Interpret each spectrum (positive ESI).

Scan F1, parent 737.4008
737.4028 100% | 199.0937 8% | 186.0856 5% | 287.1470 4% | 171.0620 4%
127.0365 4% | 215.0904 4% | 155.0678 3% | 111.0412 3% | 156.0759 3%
No confident match or formula. Observed at 14.0 min.

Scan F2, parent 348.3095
313.2738 100% | 239.2367 81% [C16H31O+] | 95.0849 26% [C7H11+] | 331.2837 23% [C19H39O4+ (NH3 lost)] | 314.2769 21%
85.1001 17% [C6H13+] | 240.2411 15% | 81.0692 14% [C6H9+] | 109.1007 13% [C8H13+] | 83.0851 10% [C6H11+]
Lipid MG 16:0 (C19H38O4, [M+NH4]+), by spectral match. Branching and the place of the chain on the backbone are not determined. Observed at 14.6 min.

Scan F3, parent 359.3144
341.3044 100% [C21H41O3+ (H2O lost)] | 267.2676 87% [C18H35O+ (C3H8O3 lost)] | 95.0848 68% [C7H11+] | 85.1003 39% [C6H13+] | 109.1005 33% [C8H13+]
81.0691 32% [C6H9+] | 71.0844 28% [C5H11+] | 97.1004 22% [C7H13+] | 342.3081 22% | 83.0847 19% [C6H11+]
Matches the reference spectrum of MG 18:0: C21H42O4, ion [M+H]+. The spectrum gives chain length, not branching or attachment site. Observed at 16.2 min.

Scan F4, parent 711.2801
711.2838 100% [precursor] | 367.1368 39% [C18H23O8+] | 281.1001 34% [C14H17O6+] | 453.1729 21% | 539.2090 9%
195.0624 9% [C8H12NaO4+] | 282.1038 6% | 368.1408 5% | 625.2516 5% | 454.1750 3%
The ion is C32H48NaO16+. Observed at 11.9 min.

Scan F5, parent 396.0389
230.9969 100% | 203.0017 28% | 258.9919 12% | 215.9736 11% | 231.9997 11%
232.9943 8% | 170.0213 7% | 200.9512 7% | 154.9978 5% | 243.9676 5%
Unassigned. Observed at 11.1 min.

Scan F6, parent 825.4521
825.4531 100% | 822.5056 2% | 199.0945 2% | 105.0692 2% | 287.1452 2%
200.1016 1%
No confident match or formula. Observed at 13.9 min.

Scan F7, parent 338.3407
338.3425 100% [precursor] | 321.3151 22% [C22H41O+ (NH3 lost)] | 83.0849 20% [C6H11+] | 97.1004 13% [C7H13+] | 114.0910 12% [C6H12NO+]
95.0851 12% [C7H11+] | 93.0695 12% [C7H9+] | 69.0691 11% [C5H9+] | 97.0638 10% | 100.0753 10% [C5H10NO+]
[M+H]+ of C22H43NO. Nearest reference: FA 22:1 amide; the fit is partial. Observed at 19.8 min.

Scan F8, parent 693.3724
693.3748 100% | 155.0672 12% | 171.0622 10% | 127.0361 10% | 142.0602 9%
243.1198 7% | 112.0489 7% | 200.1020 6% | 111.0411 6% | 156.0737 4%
Not annotated. Observed at 14.1 min.

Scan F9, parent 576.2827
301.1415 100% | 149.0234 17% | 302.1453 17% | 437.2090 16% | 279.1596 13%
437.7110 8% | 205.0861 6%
Unassigned. Observed at 12.6 min.

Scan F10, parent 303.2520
211.2058 100% | 285.2417 75% [C17H33O3+ (H2O lost)] | 95.0850 59% [C7H11+] | 109.1008 27% [C8H13+] | 85.1007 26% [C6H13+]
71.0843 24% [C5H11+] | 81.0691 21% [C6H9+] | 286.2460 16% | 123.1166 15% [C9H15+] | 212.2087 14%
MG 14:0, C17H34O4, [M+H]+ (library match). The spectrum gives chain length, not branching or attachment site. Observed at 13.0 min.

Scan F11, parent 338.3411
338.3419 100% [precursor] | 83.0848 24% [C6H11+] | 321.3146 18% [C22H41O+ (NH3 lost)] | 97.1011 16% [C7H13+] | 107.0848 11% [C8H11+]
69.0689 11% [C5H9+] | 81.0691 10% [C6H9+] | 100.0749 10% [C5H10NO+] | 95.0846 10% [C7H11+] | 303.3033 9% [C22H39+ (H2O + NH3 lost)]
Tentative: FA 22:1 amide (C22H43NO, [M+H]+). The chain is known only by its carbons and double bonds. Observed at 18.5 min.

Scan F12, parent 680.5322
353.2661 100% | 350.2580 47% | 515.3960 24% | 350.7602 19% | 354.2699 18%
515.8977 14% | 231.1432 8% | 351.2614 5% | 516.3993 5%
No annotation. Observed at 14.7 min.

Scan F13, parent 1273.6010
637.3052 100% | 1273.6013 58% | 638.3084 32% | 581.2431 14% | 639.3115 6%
No annotation. Observed at 15.7 min.

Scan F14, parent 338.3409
338.3414 100% [precursor] | 83.0850 23% [C6H11+] | 321.3143 19% [C22H41O+ (NH3 lost)] | 97.1005 17% [C7H13+] | 81.0692 14% [C6H9+]
100.0752 11% [C5H10NO+] | 69.0693 11% [C5H9+] | 95.0848 11% [C7H11+] | 114.0903 9% [C6H12NO+] | 109.1011 8% [C8H13+]
[M+H]+ of C22H43NO. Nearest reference: FA 22:1 amide; the fit is partial. Double-bond position and branching are not determined. Observed at 18.7 min.

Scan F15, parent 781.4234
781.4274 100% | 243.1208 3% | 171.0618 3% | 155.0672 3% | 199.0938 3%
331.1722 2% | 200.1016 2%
Unassigned. Observed at 13.9 min.

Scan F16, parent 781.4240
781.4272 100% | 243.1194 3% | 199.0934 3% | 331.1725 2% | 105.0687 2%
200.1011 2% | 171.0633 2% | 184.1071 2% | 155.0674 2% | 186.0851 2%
No confident match or formula. Observed at 13.9 min.

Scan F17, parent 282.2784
282.2791 100% [precursor] | 97.1009 18% [C7H13+] | 83.0848 18% [C6H11+] | 265.2524 17% [C18H33O+ (NH3 lost)] | 247.2425 13%
81.0693 11% [C6H9+] | 95.0852 10% [C7H11+] | 69.0692 10% [C5H9+] | 93.0693 9% [C7H9+] | 100.0753 8% [C5H10NO+]
[M+H]+ of FA 18:1 amide, C18H35NO; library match, given at the level the spectrum supports. Observed at 14.7 min.

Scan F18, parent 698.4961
119.0849 100% [C9H11+] | 681.4717 22% [C42H65O7+ (NH3 lost)] | 682.4733 9% | 120.0882 8% | 129.0545 4% [C6H9O3+]
Ion formula probably C42H68NO7+. Observed at 20.1 min.

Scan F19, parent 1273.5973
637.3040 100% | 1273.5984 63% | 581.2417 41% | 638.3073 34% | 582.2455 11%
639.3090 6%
No annotation. Observed at 15.7 min.

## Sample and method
Sample origin: Burkholderia cenocepacia
Acquired on: impact II
Run details: medium: M9 minimal medium; genotype: wild type; extract: C18 SPE; strain: J2315; method: positive mode, impact II
Title: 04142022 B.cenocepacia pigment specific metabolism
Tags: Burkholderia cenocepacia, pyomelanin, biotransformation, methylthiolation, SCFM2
